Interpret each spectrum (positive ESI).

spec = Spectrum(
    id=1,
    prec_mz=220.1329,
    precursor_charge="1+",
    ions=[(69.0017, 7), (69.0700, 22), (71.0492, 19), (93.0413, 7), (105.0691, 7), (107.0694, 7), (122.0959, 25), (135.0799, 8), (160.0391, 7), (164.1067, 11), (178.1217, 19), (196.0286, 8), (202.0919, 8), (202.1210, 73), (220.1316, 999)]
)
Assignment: Ion formula C13H18NO2+; adduct and structure open. Observed at 5.7 min.
Peaks: m/z 69.0700 C5H9+ (loss of C8H9NO2) | m/z 71.0492 C4H7O+ (loss of C9H11NO) | m/z 105.0691 C8H9+ (loss of C5H9NO2) | m/z 122.0959 C8H12N+ (loss of C5H6O2) | m/z 135.0799 C9H11O+ (loss of C4H7NO) | m/z 164.1067 C10H14NO+ (loss of C3H4O) | m/z 178.1217 C11H16NO+ (loss of C2H2O) | m/z 202.1210 C13H16NO+ (loss of H2O) | m/z 220.1316 precursor

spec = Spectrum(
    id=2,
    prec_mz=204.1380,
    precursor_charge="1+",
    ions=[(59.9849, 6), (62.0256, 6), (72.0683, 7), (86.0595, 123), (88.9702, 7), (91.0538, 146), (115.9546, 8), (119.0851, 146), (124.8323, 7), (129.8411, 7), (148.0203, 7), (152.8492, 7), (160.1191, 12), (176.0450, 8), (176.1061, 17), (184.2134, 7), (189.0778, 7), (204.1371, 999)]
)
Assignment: Ion formula C13H18NO+; adduct and structure open. Observed at 5.8 min.
Candidates for C13H19NO2 [M+H-H2O]+, with the chance of each: 4-(1-phenylpropan-2-ylamino)butanoic acid, CC(Cc1ccccc1)NCCCC(=O)O (in silico) 0.11 | other 0.89
Peaks: m/z 86.0595 C4H8NO+ (loss of C9H10) | m/z 91.0538 C7H7+ (loss of C6H11NO) | m/z 119.0851 C9H11+ (loss of C4H7NO) | m/z 176.1061 C11H14NO+ (loss of C2H4) | m/z 204.1371 precursor

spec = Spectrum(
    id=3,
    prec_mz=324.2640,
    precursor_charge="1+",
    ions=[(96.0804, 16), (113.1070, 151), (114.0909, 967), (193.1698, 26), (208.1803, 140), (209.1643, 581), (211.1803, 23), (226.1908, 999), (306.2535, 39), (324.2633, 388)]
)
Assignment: C18H34N3O2+; most likely C18H33N3O2 as [M+H]+. No structure assigned. Observed at 6.2 min.
Candidates for C18H33N3O2 [M+H]+, with the chance of each: CCCCCC(=O)NCCCCCC(=O)NCCCCCC#N (in silico) 0.10 | other 0.90
Peaks: m/z 113.1070 C6H13N2+ | m/z 114.0909 C6H12NO+ | m/z 208.1803 C12H22N3+ (loss of C6H12O2) | m/z 209.1643 C12H21N2O+ (loss of C6H13NO) | m/z 226.1908 C12H24N3O+ (loss of C6H10O) | m/z 324.2633 precursor

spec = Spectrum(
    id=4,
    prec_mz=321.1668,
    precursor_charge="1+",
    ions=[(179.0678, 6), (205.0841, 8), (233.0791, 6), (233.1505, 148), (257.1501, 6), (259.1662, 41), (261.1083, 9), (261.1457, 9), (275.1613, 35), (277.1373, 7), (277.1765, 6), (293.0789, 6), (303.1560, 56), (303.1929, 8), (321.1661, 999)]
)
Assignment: C16H26NaO5+; most likely C16H26O5 as [M+Na]+. No structure assigned. Observed at 6.3 min.
Candidates for C16H26O5 [M+Na]+, with the chance of each: CC1CCC2(C)C(C)C(O)OC3OC4(C)CCC1C32OO4 0.20 | CC1CCC2C(C)C(O)OC3OC4(C)CCC1C32COO4 0.05 | CC1CCC2C(C)C(O)OC3OC4(C)CCCC1C32OO4 0.05 | other 0.70
Peaks: m/z 179.0678 C8H12NaO3+ (loss of C8H14O2) | m/z 233.1505 C13H22NaO2+ (loss of C3H4O3) | m/z 257.1501 C15H22NaO2+ (loss of CH2O2 + H2O) | m/z 259.1662 C15H24NaO2+ (loss of CH2O3) | m/z 261.1083 C13H18NaO4+ (loss of C3H8O) | m/z 261.1457 C14H22NaO3+ (loss of C2H4O2) | m/z 275.1613 C15H24NaO3+ (loss of CH2O2) | m/z 303.1560 C16H24NaO4+ (loss of H2O) | m/z 321.1661 precursor

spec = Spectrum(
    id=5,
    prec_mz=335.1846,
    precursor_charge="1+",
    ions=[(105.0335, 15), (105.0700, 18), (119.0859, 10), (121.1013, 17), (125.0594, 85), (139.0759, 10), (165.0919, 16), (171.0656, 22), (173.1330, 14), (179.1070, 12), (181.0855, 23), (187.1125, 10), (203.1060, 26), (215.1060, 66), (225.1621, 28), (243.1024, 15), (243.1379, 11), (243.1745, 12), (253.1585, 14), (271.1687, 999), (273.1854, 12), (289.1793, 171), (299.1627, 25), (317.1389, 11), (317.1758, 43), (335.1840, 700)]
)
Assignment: Ion formula probably C19H27O5+. Observed at 6.4 min.
Peaks: m/z 125.0594 C7H9O2+ | m/z 215.1060 C14H15O2+ (loss of C5H12O3) | m/z 271.1687 C18H23O2+ (loss of CH2O2 + H2O) | m/z 289.1793 C18H25O3+ (loss of CH2O2) | m/z 335.1840 precursor

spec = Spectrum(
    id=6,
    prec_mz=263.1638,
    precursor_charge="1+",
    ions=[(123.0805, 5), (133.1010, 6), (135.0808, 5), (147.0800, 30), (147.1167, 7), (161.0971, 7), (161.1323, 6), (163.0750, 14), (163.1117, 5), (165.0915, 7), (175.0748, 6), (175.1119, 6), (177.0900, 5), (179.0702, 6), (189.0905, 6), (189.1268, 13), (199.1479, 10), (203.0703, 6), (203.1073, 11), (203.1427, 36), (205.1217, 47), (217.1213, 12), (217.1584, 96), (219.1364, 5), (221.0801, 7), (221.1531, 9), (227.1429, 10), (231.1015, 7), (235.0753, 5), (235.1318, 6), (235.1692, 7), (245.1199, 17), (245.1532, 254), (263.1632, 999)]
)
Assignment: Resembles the [M+H-H2O]+ spectrum of delta-CEHC (Cc1cc(O)cc2c1OC(C)(CCC(=O)O)CC2, m/z 233.1172); the precursor differs by +C2H6. That gives C16H23O3+. The formula is firmer than the structure. Observed at 6.5 min.
Peaks: m/z 163.0750 C10H11O2+ (loss of C6H12O) | m/z 175.0748 C11H11O2+ (loss of C5H12O) | m/z 177.0900 C11H13O2+ (loss of C5H10O) | m/z 189.0905 C12H13O2+ (loss of C4H10O) | m/z 203.1427 C14H19O+ (loss of C2H4O2) | m/z 205.1217 C13H17O2+ (loss of C3H6O) | m/z 217.1584 C15H21O+ (loss of CH2O2) | m/z 219.1364 C14H19O2+ (loss of C2H4O) | m/z 221.1531 C14H21O2+ (loss of C2H2O) | m/z 227.1429 C16H19O+ (loss of 2 H2O) | m/z 235.1318 C14H19O3+ (loss of C2H4) | m/z 235.1692 C15H23O2+ (loss of CO) | m/z 245.1532 C16H21O2+ (loss of H2O) | m/z 263.1632 precursor

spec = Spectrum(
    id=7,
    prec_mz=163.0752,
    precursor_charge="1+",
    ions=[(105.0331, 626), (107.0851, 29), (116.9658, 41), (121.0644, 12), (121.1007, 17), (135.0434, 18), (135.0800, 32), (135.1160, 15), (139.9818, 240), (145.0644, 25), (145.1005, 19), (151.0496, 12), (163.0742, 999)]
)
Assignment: Ion formula C10H11O2+; adduct and structure open. Observed at 6.7 min.
Candidates for C10H10O2 [M+H]+, with the chance of each: Allyl benzoate, C=CCOC(=O)c1ccccc1 0.48 | Benzoylacetone, CC(=O)CC(=O)c1ccccc1 0.17 | other 0.35
Peaks: m/z 105.0331 C7H5O+ (loss of C3H6O) | m/z 107.0851 C8H11+ (loss of C2O2) | m/z 135.0800 C9H11O+ (loss of CO) | m/z 163.0742 precursor

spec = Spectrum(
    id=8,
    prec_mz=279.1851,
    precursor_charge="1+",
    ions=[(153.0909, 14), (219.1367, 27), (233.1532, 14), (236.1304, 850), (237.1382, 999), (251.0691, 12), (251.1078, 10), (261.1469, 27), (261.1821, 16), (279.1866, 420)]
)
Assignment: C19H23N2+; most likely C19H22N2 as [M+H]+. No structure assigned. Observed at 6.8 min.
Candidates for C19H22N2 [M+H]+, with the chance of each: CCN(c1ccc(-c2cc3ccccc3[nH]2)cc1)C(C)C (in silico) 0.10 | other 0.90
Peaks: m/z 236.1304 C16H16N2+• | m/z 237.1382 C16H17N2+ (loss of C3H6) | m/z 279.1866 precursor

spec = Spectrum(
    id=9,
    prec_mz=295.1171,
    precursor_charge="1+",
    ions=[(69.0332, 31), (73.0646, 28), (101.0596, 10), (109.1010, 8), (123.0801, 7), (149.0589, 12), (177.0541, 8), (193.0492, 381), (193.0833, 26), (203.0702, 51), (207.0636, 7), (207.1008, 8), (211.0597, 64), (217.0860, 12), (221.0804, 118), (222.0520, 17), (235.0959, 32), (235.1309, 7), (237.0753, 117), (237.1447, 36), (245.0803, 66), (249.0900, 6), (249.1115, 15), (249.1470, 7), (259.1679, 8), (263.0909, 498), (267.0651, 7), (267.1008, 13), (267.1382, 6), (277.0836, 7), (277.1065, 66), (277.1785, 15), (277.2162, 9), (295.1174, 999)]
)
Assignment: Ion formula C15H19O6+; adduct and structure open. Observed at 6.8 min.
Peaks: m/z 69.0332 C4H5O+ | m/z 73.0646 C4H9O+ | m/z 193.0492 C10H9O4+ (loss of C5H10O2) | m/z 203.0702 C12H11O3+ (loss of C3H8O3) | m/z 211.0597 C10H11O5+ (loss of C5H8O) | m/z 221.0804 C12H13O4+ (loss of C3H6O2) | m/z 235.0959 C13H15O4+ (loss of C2H4O2) | m/z 237.0753 C12H13O5+ (loss of C3H6O) | m/z 245.0803 C14H13O4+ (loss of CH6O2) | m/z 263.0909 C14H15O5+ (loss of CH4O) | m/z 277.1065 C15H17O5+ (loss of H2O) | m/z 295.1174 precursor

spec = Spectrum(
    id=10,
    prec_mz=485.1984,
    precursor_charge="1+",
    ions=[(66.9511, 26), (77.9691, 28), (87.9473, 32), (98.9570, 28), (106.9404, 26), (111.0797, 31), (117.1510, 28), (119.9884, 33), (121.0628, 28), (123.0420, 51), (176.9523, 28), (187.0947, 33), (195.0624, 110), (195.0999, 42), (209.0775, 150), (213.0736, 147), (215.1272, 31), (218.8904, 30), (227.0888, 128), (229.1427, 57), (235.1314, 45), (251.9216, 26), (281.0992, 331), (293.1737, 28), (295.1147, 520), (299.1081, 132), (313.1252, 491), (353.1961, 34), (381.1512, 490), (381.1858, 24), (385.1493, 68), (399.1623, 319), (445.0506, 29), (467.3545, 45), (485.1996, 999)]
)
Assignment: C21H34NaO11+; most likely C21H34O11 as [M+Na]+. No structure assigned. Likely class: Carboxylic acids and derivatives. Observed at 6.9 min.
Candidates for C21H34O11 [M+Na]+, with the chance of each: COC(=O)CC(C)OC(=O)CC(C)OC(=O)CC(C)OC(=O)CC(C)OC(=O)CC(C)O (in silico) 0.20 | other 0.80
Peaks: m/z 111.0797 C7H11O+ | m/z 121.0628 C6H10NaO+ | m/z 123.0420 C5H8NaO2+ | m/z 195.0624 C8H12NaO4+ | m/z 209.0775 C9H14NaO4+ | m/z 213.0736 C8H14NaO5+ | m/z 215.1272 C11H19O4+ | m/z 227.0888 C9H16NaO5+ | m/z 229.1427 C12H21O4+ | m/z 235.1314 C14H19O3+ | m/z 281.0992 C12H18NaO6+ | m/z 293.1737 C17H25O4+ (loss of C4H9NaO7) | m/z 295.1147 C13H20NaO6+ (loss of C8H14O5) | m/z 313.1252 C13H22NaO7+ (loss of C8H12O4) | m/z 381.1512 C17H26NaO8+ (loss of C4H8O3) | m/z 399.1623 C17H28NaO9+ (loss of C4H6O2) | m/z 485.1996 precursor

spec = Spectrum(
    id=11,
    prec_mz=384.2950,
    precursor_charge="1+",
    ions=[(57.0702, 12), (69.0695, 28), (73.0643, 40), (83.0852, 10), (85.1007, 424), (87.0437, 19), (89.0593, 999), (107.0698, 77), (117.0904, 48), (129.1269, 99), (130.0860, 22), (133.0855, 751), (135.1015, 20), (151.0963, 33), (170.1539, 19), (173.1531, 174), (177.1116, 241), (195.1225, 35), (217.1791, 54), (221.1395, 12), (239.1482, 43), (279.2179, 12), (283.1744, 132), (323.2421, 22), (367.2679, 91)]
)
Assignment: C18H42NO7+; most likely C18H38O7 as [M+NH4]+. No structure assigned. Likely class: Organooxygen compounds. Observed at 7.2 min.
Candidates for C18H38O7 [M+NH4]+, with the chance of each: CCCCCCOCCOCCOCCOCCOCCOCCO 0.16 | CCC(C)CCOCCOCCOCCOCCOCCOCCO 0.10 | CC(C)CCCOCCOCCOCCOCCOCCOCCO (in silico) 0.04 | other 0.70
Peaks: m/z 85.1007 C6H13+ | m/z 89.0593 C4H9O2+ | m/z 107.0698 C4H11O3+ | m/z 117.0904 C6H13O2+ | m/z 129.1269 C8H17O+ | m/z 133.0855 C6H13O3+ | m/z 173.1531 C10H21O2+ | m/z 177.1116 C8H17O4+ | m/z 239.1482 C10H23O6+ (loss of C8H19NO) | m/z 283.1744 C12H27O7+ (loss of C6H15N) | m/z 367.2679 C18H39O7+ (loss of NH3)

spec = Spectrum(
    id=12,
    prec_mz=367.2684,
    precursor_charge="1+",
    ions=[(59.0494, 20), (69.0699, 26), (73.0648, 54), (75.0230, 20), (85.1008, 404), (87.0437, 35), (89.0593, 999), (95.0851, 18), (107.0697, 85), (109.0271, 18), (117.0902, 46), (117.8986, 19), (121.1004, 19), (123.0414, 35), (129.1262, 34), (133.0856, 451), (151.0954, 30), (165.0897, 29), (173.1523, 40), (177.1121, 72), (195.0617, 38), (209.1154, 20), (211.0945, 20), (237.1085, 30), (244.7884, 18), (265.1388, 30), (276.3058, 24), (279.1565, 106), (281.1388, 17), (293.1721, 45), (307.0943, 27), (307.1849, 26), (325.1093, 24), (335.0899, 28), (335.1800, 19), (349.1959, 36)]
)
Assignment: C18H39O7+; most likely C18H38O7 as [M+H]+. No structure assigned. Likely class: Organooxygen compounds. Observed at 7.2 min.
Candidates for C18H38O7 [M+H]+, with the chance of each: CCC(C)CCOCCOCCOCCOCCOCCOCCO 0.09 | CCCCCCOCCOCCOCCOCCOCCOCCO 0.08 | other 0.83
Peaks: m/z 73.0648 C4H9O+ | m/z 85.1008 C6H13+ | m/z 89.0593 C4H9O2+ | m/z 107.0697 C4H11O3+ | m/z 117.0902 C6H13O2+ | m/z 133.0856 C6H13O3+ | m/z 173.1523 C10H21O2+ (loss of C8H18O5) | m/z 177.1121 C8H17O4+ (loss of C10H22O3)

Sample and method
Source given for the study: environmental samples
Instrument: LTQ Orbitrap Elite
Material: sea spray aerosol on filter
Title: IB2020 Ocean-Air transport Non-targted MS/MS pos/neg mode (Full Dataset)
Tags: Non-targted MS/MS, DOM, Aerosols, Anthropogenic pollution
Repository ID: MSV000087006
